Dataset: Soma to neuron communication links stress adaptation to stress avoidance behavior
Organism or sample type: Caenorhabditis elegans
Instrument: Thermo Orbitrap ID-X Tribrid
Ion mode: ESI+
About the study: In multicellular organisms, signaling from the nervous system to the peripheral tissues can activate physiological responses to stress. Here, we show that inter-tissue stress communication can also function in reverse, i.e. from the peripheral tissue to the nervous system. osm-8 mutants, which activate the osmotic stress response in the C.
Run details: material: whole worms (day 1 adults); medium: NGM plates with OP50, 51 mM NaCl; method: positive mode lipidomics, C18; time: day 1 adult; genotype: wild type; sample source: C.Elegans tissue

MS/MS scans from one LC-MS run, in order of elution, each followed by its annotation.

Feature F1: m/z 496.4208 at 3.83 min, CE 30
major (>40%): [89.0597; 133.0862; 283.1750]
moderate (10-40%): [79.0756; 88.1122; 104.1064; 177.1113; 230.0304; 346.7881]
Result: The ion is C26H58NO7+.
Peak assignments: 283.1750 C12H27O7+

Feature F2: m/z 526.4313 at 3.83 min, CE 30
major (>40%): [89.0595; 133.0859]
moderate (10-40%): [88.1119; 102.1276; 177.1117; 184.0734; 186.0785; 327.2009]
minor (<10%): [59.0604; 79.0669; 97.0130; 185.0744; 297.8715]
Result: The ion is C27H60NO8+.
Peak assignments: 327.2009 C14H31O8+; 184.0734 C9H12O4+•; 97.0130 CH5O5+

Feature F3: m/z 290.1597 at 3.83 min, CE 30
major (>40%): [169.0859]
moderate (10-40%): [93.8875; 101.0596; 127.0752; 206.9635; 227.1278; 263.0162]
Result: The ion is C13H24NO6+.
Peak assignments: 227.1278 C12H19O4+ (CH5NO2 lost); 169.0859 C9H13O3+; 127.0752 C7H11O2+; 101.0596 C5H9O2+

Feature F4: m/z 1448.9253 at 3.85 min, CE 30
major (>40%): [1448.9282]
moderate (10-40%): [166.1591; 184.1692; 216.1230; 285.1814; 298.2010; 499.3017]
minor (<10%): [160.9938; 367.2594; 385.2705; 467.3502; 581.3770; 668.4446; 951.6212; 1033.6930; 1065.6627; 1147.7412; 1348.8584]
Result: Not annotated.

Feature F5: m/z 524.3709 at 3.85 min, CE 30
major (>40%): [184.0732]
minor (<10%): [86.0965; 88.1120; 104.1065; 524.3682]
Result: [M+H]+ of LPC 18:0, C26H54NO7P (rule-based lipid annotation).
Peak assignments: 524.3682 precursor; 184.0732 C5H15NO4P+; 104.1065 C5H14NO+

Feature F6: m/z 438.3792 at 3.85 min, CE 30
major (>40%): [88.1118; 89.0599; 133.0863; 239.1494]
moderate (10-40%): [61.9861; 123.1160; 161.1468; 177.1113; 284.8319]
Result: The ion is C23H52NO6+. Class: Organooxygen compounds.
Peak assignments: 239.1494 C10H23O6+; 123.1160 C9H15+

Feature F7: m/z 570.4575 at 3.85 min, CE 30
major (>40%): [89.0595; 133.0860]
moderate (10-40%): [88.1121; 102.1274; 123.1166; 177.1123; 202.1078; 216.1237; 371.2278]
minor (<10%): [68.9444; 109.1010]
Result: The ion is C29H64NO9+.
Peak assignments: 371.2278 C16H35O9+; 216.1237 C10H18NO4+; 202.1078 C9H16NO4+; 177.1123 C8H17O4+; 133.0860 C6H13O3+; 123.1166 C9H15+; 109.1010 C8H13+; 89.0595 C4H9O2+

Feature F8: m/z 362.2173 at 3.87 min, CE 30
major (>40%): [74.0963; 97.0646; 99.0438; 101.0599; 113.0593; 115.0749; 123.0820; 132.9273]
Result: The ion is C17H32NO7+.
Peak assignments: 115.0749 C6H11O2+; 113.0593 C6H9O2+; 101.0599 C5H9O2+; 99.0438 C5H7O2+; 97.0646 C6H9O+

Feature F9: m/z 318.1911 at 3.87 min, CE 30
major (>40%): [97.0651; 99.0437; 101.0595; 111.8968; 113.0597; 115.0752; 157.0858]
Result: C15H28NO6+; most likely C15H24O6 as [M+NH4]+. No structure assigned.
Peak assignments: 157.0858 C8H13O3+; 115.0752 C6H11O2+; 113.0597 C6H9O2+; 101.0595 C5H9O2+; 99.0437 C5H7O2+; 97.0651 C6H9O+

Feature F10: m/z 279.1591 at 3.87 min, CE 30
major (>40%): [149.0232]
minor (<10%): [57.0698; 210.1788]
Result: The ion is C16H23O4+. Class: Benzene and substituted derivatives.
Peak assignments: 149.0232 C8H5O3+
Structure candidates for C16H22O4 [M+H]+, most likely first: Dibutyl phthalate, CCCCOC(=O)c1ccccc1C(=O)OCCCC (0.26); Diisobutyl phthalate, CC(C)COC(=O)c1ccccc1C(=O)OCC(C)C (0.09); Octyl hydrogen phthalate, CCCCCCCCOC(=O)c1ccccc1C(=O)O (0.08); MEHP, CCCCC(CC)COC(=O)c1ccccc1C(=O)O (0.04); other (0.53)

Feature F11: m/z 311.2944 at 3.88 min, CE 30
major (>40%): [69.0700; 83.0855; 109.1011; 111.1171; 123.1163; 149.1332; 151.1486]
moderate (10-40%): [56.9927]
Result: The ion is C20H39O2+.
Peak assignments: 151.1486 C11H19+; 149.1332 C11H17+; 123.1163 C9H15+; 111.1171 C8H15+; 109.1011 C8H13+; 83.0855 C6H11+; 69.0700 C5H9+
Structure candidates for C20H38O2 [M+H]+, most likely first: CCC(C)(O)CCC1C(C)(O)CCC2C(C)(C)CCCC21C (0.12); CC(CCO)CCC1(C)C(C)CCC2(C)C1CCCC2(C)O (0.05); CC1(C)CC(C)(C)CC(O)(C2(O)CC(C)(C)CC(C)(C)C2)C1 (0.04); other (0.79)

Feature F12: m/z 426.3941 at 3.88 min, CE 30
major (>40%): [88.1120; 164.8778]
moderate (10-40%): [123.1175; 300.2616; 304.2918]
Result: The ion is C26H52NO3+.
Peak assignments: 123.1175 C9H15+; 88.1120 C5H14N+

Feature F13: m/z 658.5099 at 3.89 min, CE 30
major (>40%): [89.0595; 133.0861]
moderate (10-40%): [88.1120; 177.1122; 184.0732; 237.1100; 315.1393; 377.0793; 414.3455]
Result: The ion is C33H72NO11+.
Peak assignments: 184.0732 C9H12O4+•; 177.1122 C8H17O4+; 133.0861 C6H13O3+; 89.0595 C4H9O2+

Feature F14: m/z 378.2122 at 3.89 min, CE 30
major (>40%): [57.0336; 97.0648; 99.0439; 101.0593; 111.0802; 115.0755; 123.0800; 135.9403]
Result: C17H32NO8+; most likely C17H28O8 as [M+NH4]+. No structure assigned.
Peak assignments: 123.0800 C8H11O+; 115.0755 C6H11O2+; 111.0802 C7H11O+; 101.0593 C5H9O2+; 99.0439 C5H7O2+; 97.0648 C6H9O+; 57.0336 C3H5O+
Structure candidates for C17H28O8 [M+NH4]+, most likely first: C(OCC(COCC1CO1)(COCC1CO1)COCC1CO1)C1CO1 (0.29); CCC(=O)OCC(COC(=O)CC)(COC(=O)CC)COC(=O)CC (0.05); other (0.66)

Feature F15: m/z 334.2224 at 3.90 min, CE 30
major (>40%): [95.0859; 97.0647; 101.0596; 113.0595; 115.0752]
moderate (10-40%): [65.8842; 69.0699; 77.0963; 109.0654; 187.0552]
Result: The ion is C16H32NO6+.
Peak assignments: 115.0752 C6H11O2+; 113.0595 C6H9O2+; 109.0654 C7H9O+; 101.0596 C5H9O2+; 97.0647 C6H9O+; 95.0859 C7H11+; 69.0699 C5H9+

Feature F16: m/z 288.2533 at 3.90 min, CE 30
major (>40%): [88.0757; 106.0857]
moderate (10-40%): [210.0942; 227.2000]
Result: [M+H]+ of C16H33NO3: Lauryl diethanolamide, CCCCCCCCCCCC(=O)N(CCO)CCO, or an isomer much like it. Class: Fatty Acyls.
Peak assignments: 227.2000 C14H27O2+ (C2H7NO lost); 106.0857 C4H12NO2+; 88.0757 C4H10NO+
Structure candidates for C16H33NO3 [M+H]+, most likely first: Lauryl diethanolamide, CCCCCCCCCCCC(=O)N(CCO)CCO (0.16); other (0.84)

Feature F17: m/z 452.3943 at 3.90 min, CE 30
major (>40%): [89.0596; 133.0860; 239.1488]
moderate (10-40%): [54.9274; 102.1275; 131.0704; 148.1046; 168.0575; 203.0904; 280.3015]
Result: The ion is C24H54NO6+. Class: Organooxygen compounds.
Peak assignments: 239.1488 C10H23O6+; 131.0704 C6H11O3+

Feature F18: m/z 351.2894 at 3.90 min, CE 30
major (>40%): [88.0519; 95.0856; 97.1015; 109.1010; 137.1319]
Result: The ion is C22H39O3+.
Peak assignments: 137.1319 C10H17+; 109.1010 C8H13+; 97.1015 C7H13+; 95.0856 C7H11+

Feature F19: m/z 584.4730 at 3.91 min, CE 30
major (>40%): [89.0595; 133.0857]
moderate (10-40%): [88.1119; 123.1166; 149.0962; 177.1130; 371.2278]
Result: The ion is C30H66NO9+. Class: Organooxygen compounds.
Peak assignments: 371.2278 C16H35O9+; 149.0962 C10H13O+; 133.0857 C6H13O3+; 123.1166 C9H15+; 89.0595 C4H9O2+

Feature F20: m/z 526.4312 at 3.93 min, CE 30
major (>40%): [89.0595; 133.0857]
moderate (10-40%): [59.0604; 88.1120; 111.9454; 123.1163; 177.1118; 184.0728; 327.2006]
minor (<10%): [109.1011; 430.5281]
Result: The ion is C27H60NO8+.
Peak assignments: 327.2006 C14H31O8+; 184.0728 C9H12O4+•; 123.1163 C9H15+; 109.1011 C8H13+

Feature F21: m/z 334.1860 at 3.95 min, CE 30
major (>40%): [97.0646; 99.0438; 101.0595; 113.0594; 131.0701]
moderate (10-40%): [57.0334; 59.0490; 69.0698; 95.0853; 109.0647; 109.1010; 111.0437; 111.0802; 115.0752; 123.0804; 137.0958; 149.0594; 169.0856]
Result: The ion is C15H28NO7+.
Peak assignments: 169.0856 C9H13O3+; 149.0594 C9H9O2+; 137.0958 C9H13O+; 131.0701 C6H11O3+; 123.0804 C8H11O+; 115.0752 C6H11O2+; 113.0594 C6H9O2+; 111.0802 C7H11O+; 111.0437 C6H7O2+; 109.1010 C8H13+; 109.0647 C7H9O+; 101.0595 C5H9O2+; 99.0438 C5H7O2+; 97.0646 C6H9O+; 95.0853 C7H11+; 69.0698 C5H9+; 59.0490 C3H7O+; 57.0334 C3H5O+

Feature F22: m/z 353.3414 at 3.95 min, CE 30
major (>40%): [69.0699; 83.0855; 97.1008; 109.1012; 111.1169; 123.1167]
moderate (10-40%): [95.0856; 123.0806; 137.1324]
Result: C23H45O2+; most likely C23H44O2 as [M+H]+. No structure assigned.
Peak assignments: 137.1324 C10H17+; 123.1167 C9H15+; 123.0806 C8H11O+; 111.1169 C8H15+; 109.1012 C8H13+; 97.1008 C7H13+; 95.0856 C7H11+; 83.0855 C6H11+; 69.0699 C5H9+

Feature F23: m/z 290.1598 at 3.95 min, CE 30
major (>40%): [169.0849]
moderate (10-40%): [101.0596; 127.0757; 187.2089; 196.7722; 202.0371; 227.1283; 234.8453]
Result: The ion is C13H24NO6+.
Peak assignments: 227.1283 C12H19O4+ (CH5NO2 lost); 169.0849 C9H13O3+; 127.0757 C7H11O2+; 101.0596 C5H9O2+

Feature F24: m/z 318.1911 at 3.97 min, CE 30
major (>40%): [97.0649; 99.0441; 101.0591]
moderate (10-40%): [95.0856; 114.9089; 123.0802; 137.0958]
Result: C15H28NO6+; most likely C15H24O6 as [M+NH4]+. No structure assigned.
Peak assignments: 137.0958 C9H13O+; 123.0802 C8H11O+; 101.0591 C5H9O2+; 99.0441 C5H7O2+; 97.0649 C6H9O+; 95.0856 C7H11+

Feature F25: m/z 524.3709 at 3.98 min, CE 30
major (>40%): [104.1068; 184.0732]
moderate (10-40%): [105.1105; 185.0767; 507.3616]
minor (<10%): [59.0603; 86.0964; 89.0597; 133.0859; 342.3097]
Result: Fragments are those of a lysophosphatidylcholine. Mass fits LPC 18:0, C26H54NO7P, as [M+H]+.
Peak assignments: 184.0732 C5H15NO4P+; 104.1068 C5H14NO+; 86.0964 C5H12N+

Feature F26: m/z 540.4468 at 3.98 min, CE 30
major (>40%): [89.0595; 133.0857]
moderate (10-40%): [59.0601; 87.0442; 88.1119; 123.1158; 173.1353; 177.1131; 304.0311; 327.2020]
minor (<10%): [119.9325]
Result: The ion is C28H62NO8+.
Peak assignments: 123.1158 C9H15+; 87.0442 C4H7O2+

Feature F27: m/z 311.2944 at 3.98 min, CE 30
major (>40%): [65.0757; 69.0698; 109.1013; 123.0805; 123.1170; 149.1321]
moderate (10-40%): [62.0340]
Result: The ion is C20H39O2+.
Peak assignments: 149.1321 C11H17+; 123.1170 C9H15+; 123.0805 C8H11O+; 109.1013 C8H13+; 69.0698 C5H9+

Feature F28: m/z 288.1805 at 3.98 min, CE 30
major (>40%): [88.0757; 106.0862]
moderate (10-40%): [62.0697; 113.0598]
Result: The ion is C14H26NO5+.
Peak assignments: 113.0598 C6H9O2+; 106.0862 C4H12NO2+; 88.0757 C4H10NO+

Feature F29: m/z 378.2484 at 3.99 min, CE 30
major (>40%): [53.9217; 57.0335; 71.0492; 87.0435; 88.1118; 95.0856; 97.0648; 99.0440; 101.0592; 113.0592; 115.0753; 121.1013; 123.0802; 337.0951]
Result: The ion is C18H36NO7+.
Peak assignments: 123.0802 C8H11O+; 121.1013 C9H13+; 115.0753 C6H11O2+; 113.0592 C6H9O2+; 101.0592 C5H9O2+; 99.0440 C5H7O2+; 97.0648 C6H9O+; 95.0856 C7H11+; 87.0435 C4H7O2+; 71.0492 C4H7O+; 57.0335 C3H5O+
